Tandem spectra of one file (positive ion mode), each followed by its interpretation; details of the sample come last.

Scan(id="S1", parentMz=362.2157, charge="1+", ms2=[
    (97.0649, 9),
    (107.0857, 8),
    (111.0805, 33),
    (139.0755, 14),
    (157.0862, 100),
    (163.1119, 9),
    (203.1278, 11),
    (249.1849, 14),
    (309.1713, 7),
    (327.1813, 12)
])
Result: C17H32NO7+; most likely C17H28O7 as [M+NH4]+. No structure assigned. (p = 0.97). Retention 3.6 min.
Structure candidates for C17H28O7 [M+NH4]+, most likely first: Monic acid A, CC(=CC(=O)O)CC1OCC(CC2OC2C(C)C(C)O)C(O)C1O, p=28%; not listed, p=72%
Peaks: 327.1813 = C17H27O6+; 309.1713 = C17H25O5+; 249.1849 = C16H25O2+; 203.1278 = C10H19O4+; 163.1119 = C11H15O+; 157.0862 = C8H13O3+; 139.0755 = C8H11O2+; 111.0805 = C7H11O+; 107.0857 = C8H11+; 97.0649 = C6H9O+

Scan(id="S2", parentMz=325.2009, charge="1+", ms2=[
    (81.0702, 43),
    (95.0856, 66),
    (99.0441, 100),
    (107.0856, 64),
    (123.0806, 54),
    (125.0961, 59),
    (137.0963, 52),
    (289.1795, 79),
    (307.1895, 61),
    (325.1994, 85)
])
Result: Ion formula C18H29O5+; adduct and structure open. (p = 1.00). Retention 3.9 min.
Peaks: 325.1994 = C18H29O5+ (precursor); 307.1895 = C18H27O4+; 289.1795 = C18H25O3+; 137.0963 = C9H13O+; 107.0856 = C8H11+; 99.0441 = C5H7O2+; 95.0856 = C7H11+; 81.0702 = C6H9+

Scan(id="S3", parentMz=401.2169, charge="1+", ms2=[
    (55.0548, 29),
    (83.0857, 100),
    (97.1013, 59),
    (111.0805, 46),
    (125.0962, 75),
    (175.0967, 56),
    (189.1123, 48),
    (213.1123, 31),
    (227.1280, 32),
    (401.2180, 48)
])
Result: Best ion formula, uncertain: C20H33O8+. (p = 0.70). Retention 3.7 min.
Peaks: 401.2180 = C20H33O8+ (precursor); 227.1280 = C12H19O4+; 213.1123 = C11H17O4+; 189.1123 = C9H17O4+; 175.0967 = C8H15O4+; 111.0805 = C7H11O+; 97.1013 = C7H13+; 83.0857 = C6H11+; 55.0548 = C4H7+

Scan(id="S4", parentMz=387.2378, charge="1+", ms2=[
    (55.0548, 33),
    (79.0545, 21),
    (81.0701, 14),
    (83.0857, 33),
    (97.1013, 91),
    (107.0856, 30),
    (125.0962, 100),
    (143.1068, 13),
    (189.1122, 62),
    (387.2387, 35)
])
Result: Ion formula C20H35O7+; adduct and structure open. (p = 1.00). Retention 3.8 min.
Peaks: 387.2387 = C20H35O7+ (precursor); 189.1122 = C9H17O4+; 143.1068 = C8H15O2+; 107.0856 = C8H11+; 97.1013 = C7H13+; 83.0857 = C6H11+; 81.0701 = C6H9+; 79.0545 = C6H7+; 55.0548 = C4H7+

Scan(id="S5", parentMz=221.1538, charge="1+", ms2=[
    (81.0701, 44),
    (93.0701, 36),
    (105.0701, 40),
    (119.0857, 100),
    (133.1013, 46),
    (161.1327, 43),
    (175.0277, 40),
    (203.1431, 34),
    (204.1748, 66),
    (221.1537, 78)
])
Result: Ion formula C14H21O2+; adduct and structure open. (p = 1.00). Retention 3.6 min.
Peaks: 221.1537 = C14H21O2+ (precursor); 203.1431 = C14H19O+; 161.1327 = C12H17+; 119.0857 = C9H11+; 105.0701 = C8H9+; 93.0701 = C7H9+; 81.0701 = C6H9+

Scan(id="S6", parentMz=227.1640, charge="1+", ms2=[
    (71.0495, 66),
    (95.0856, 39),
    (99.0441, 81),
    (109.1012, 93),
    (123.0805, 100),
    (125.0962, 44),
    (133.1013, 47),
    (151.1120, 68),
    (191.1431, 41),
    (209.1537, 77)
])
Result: C13H23O3+; most likely C13H22O3 as [M+H]+. No structure assigned. (p = 0.94). Retention 3.9 min.
Structure candidates for C13H22O3 [M+H]+, most likely first: 6,6-dimethyl-2,5,10-undecanetrione, CC(=O)CCCC(C)(C)C(=O)CCC(C)=O, p=18%; not listed, p=82%
Peaks: 209.1537 = C13H21O2+; 191.1431 = C13H19O+; 151.1120 = C10H15O+; 109.1012 = C8H13+; 99.0441 = C5H7O2+; 95.0856 = C7H11+; 71.0495 = C4H7O+

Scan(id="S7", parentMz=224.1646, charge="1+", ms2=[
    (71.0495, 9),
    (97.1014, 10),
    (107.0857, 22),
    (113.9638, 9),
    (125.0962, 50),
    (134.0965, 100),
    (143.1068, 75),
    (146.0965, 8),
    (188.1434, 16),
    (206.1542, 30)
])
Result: Ion formula C13H22NO2+; adduct and structure open. (p = 1.00). Retention 3.7 min.
Peaks: 206.1542 = C13H20NO+; 188.1434 = C13H18N+; 146.0965 = C10H12N+; 143.1068 = C8H15O2+; 134.0965 = C9H12N+; 107.0857 = C8H11+; 97.1014 = C7H13+; 71.0495 = C4H7O+

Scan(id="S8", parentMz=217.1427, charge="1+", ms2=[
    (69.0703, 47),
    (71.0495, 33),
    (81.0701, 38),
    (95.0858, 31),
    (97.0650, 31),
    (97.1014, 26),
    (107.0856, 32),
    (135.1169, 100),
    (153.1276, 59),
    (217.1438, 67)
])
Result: Ion formula C11H21O4+; adduct and structure open. (p = 1.00). Retention 3.6 min.
Peaks: 217.1438 = C11H21O4+ (precursor); 153.1276 = C10H17O+; 135.1169 = C10H15+; 107.0856 = C8H11+; 97.1014 = C7H13+; 97.0650 = C6H9O+; 95.0858 = C7H11+; 81.0701 = C6H9+; 71.0495 = C4H7O+; 69.0703 = C5H9+

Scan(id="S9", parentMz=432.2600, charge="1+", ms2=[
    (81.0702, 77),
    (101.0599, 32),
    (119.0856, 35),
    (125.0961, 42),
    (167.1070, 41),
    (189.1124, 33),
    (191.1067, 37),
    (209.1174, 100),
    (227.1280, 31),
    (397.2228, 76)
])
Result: C21H38NO8+; most likely C21H34O8 as [M+NH4]+. No structure assigned. (p = 0.99). Retention 3.9 min.
Peaks: 397.2228 = C21H33O7+; 227.1280 = C12H19O4+; 209.1174 = C12H17O3+; 191.1067 = C12H15O2+; 189.1124 = C9H17O4+; 167.1070 = C10H15O2+; 119.0856 = C9H11+; 101.0599 = C5H9O2+; 81.0702 = C6H9+

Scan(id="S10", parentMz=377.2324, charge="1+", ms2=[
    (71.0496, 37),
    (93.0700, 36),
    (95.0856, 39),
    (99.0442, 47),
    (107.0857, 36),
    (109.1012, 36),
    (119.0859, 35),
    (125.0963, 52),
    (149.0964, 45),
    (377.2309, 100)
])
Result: Best ion formula, uncertain: C22H33O5+. (p = 0.84). Retention 3.8 min.
Peaks: 377.2309 = C22H33O5+ (precursor); 149.0964 = C10H13O+; 119.0859 = C9H11+; 109.1012 = C8H13+; 107.0857 = C8H11+; 99.0442 = C5H7O2+; 95.0856 = C7H11+; 93.0700 = C7H9+; 71.0496 = C4H7O+

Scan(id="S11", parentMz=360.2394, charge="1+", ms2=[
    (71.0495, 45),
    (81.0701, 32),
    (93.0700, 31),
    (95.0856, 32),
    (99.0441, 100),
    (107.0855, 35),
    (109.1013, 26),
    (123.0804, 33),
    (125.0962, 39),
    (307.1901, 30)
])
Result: C18H34NO6+; most likely C18H30O6 as [M+NH4]+. No structure assigned. (p = 0.98). Retention 3.8 min.
Peaks: 307.1901 = C18H27O4+; 109.1013 = C8H13+; 107.0855 = C8H11+; 99.0441 = C5H7O2+; 95.0856 = C7H11+; 93.0700 = C7H9+; 81.0701 = C6H9+; 71.0495 = C4H7O+

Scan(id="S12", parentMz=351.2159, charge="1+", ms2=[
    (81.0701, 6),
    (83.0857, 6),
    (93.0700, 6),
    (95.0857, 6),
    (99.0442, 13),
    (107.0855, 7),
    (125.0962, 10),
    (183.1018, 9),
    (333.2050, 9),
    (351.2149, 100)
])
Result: Ion formula C20H31O5+; adduct and structure open. (p = 1.00). Retention 3.7 min.
Peaks: 351.2149 = C20H31O5+ (precursor); 333.2050 = C20H29O4+; 183.1018 = C10H15O3+; 107.0855 = C8H11+; 99.0442 = C5H7O2+; 95.0857 = C7H11+; 93.0700 = C7H9+; 83.0857 = C6H11+; 81.0701 = C6H9+

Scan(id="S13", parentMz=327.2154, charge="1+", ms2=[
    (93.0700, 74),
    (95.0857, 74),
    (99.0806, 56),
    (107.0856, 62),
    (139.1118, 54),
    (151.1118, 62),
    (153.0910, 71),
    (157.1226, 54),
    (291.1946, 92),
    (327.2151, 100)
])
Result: Ion formula C18H31O5+; adduct and structure open. (p = 0.99). Retention 3.8 min.
Peaks: 327.2151 = C18H31O5+ (precursor); 291.1946 = C18H27O3+; 157.1226 = C9H17O2+; 153.0910 = C9H13O2+; 151.1118 = C10H15O+; 139.1118 = C9H15O+; 107.0856 = C8H11+; 99.0806 = C6H11O+; 95.0857 = C7H11+; 93.0700 = C7H9+

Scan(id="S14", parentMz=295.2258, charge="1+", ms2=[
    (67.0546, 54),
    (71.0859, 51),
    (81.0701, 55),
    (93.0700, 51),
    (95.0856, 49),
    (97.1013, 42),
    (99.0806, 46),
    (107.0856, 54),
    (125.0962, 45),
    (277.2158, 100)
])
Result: Ion formula C18H31O3+; adduct and structure open. (p = 1.00). Retention 3.8 min.
Peaks: 277.2158 = C18H29O2+; 107.0856 = C8H11+; 99.0806 = C6H11O+; 97.1013 = C7H13+; 95.0856 = C7H11+; 93.0700 = C7H9+; 81.0701 = C6H9+; 71.0859 = C5H11+; 67.0546 = C5H7+

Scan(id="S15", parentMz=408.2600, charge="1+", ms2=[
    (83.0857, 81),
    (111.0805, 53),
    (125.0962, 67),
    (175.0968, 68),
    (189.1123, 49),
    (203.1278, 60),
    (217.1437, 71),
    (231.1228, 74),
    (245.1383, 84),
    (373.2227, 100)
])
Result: C19H38NO8+; most likely C19H34O8 as [M+NH4]+. No structure assigned. (p = 0.99). Retention 3.5 min.
Peaks: 373.2227 = C19H33O7+; 245.1383 = C12H21O5+; 231.1228 = C11H19O5+; 217.1437 = C11H21O4+; 203.1278 = C10H19O4+; 189.1123 = C9H17O4+; 175.0968 = C8H15O4+; 111.0805 = C7H11O+; 83.0857 = C6H11+

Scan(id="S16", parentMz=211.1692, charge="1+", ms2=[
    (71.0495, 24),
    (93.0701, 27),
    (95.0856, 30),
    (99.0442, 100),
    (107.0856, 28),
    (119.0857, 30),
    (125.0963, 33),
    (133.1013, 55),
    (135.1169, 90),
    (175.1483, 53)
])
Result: C13H23O2+; most likely C13H22O2 as [M+H]+. No structure assigned. (p = 0.96). Retention 3.5 min.
Peaks: 175.1483 = C13H19+; 135.1169 = C10H15+; 107.0856 = C8H11+; 99.0442 = C5H7O2+; 95.0856 = C7H11+; 93.0701 = C7H9+; 71.0495 = C4H7O+

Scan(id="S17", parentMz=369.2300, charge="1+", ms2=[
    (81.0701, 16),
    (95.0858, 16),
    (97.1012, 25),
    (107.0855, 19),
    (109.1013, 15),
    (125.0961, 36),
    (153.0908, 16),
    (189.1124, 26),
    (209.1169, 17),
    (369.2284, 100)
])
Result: Ion formula C20H33O6+; adduct and structure open. (p = 1.00). Retention 3.8 min.
Peaks: 369.2284 = C20H33O6+ (precursor); 209.1169 = C12H17O3+; 189.1124 = C9H17O4+; 153.0908 = C9H13O2+; 109.1013 = C8H13+; 107.0855 = C8H11+; 97.1012 = C7H13+; 95.0858 = C7H11+; 81.0701 = C6H9+

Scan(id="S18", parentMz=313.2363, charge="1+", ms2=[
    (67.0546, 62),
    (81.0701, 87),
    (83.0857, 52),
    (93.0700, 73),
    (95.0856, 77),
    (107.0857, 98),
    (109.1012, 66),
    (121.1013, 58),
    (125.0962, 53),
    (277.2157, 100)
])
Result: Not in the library, but it fragments like FA 18:3;O offset by +18.0106 = +H2O. That gives C18H33O4+. Suggests water added: a hydrated form, or a less dehydrated ion of the same compound. The scaffold is a hypothesis. Retention 3.8 min.
Peaks: 277.2157 = C18H29O2+; 109.1012 = C8H13+; 107.0857 = C8H11+; 95.0856 = C7H11+; 93.0700 = C7H9+; 83.0857 = C6H11+; 81.0701 = C6H9+; 67.0546 = C5H7+

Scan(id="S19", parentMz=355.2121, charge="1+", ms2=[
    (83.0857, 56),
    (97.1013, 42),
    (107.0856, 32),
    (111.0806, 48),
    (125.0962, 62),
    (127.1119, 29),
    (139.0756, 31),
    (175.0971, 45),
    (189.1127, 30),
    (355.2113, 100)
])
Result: Best ion formula, uncertain: C19H31O6+. (p = 0.88). Retention 3.6 min.
Peaks: 355.2113 = C19H31O6+ (precursor); 189.1127 = C9H17O4+; 175.0971 = C8H15O4+; 139.0756 = C8H11O2+; 127.1119 = C8H15O+; 111.0806 = C7H11O+; 107.0856 = C8H11+; 97.1013 = C7H13+; 83.0857 = C6H11+

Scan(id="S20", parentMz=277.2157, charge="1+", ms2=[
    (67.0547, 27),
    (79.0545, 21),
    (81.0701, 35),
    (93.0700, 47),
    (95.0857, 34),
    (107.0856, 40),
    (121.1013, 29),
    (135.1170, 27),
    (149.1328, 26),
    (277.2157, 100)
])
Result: Ion formula C18H29O2+; adduct and structure open. (p = 1.00) Possibly an in-source product of S14. Retention 3.7 min.
Peaks: 277.2157 = C18H29O2+ (precursor); 149.1328 = C11H17+; 135.1170 = C10H15+; 107.0856 = C8H11+; 95.0857 = C7H11+; 93.0700 = C7H9+; 81.0701 = C6H9+; 79.0545 = C6H7+; 67.0547 = C5H7+

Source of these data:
Source: Homo sapiens
Acquired on: Q Exactive
Preparation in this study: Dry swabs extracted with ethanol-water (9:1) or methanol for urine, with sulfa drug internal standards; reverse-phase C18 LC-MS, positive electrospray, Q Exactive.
Material: anal region
Extract: ethanol-water (9:1)
Clinical group: healthy
Method: C18 positive ESI, Q Exactive
Study: Amerindians UrbanizationGradient
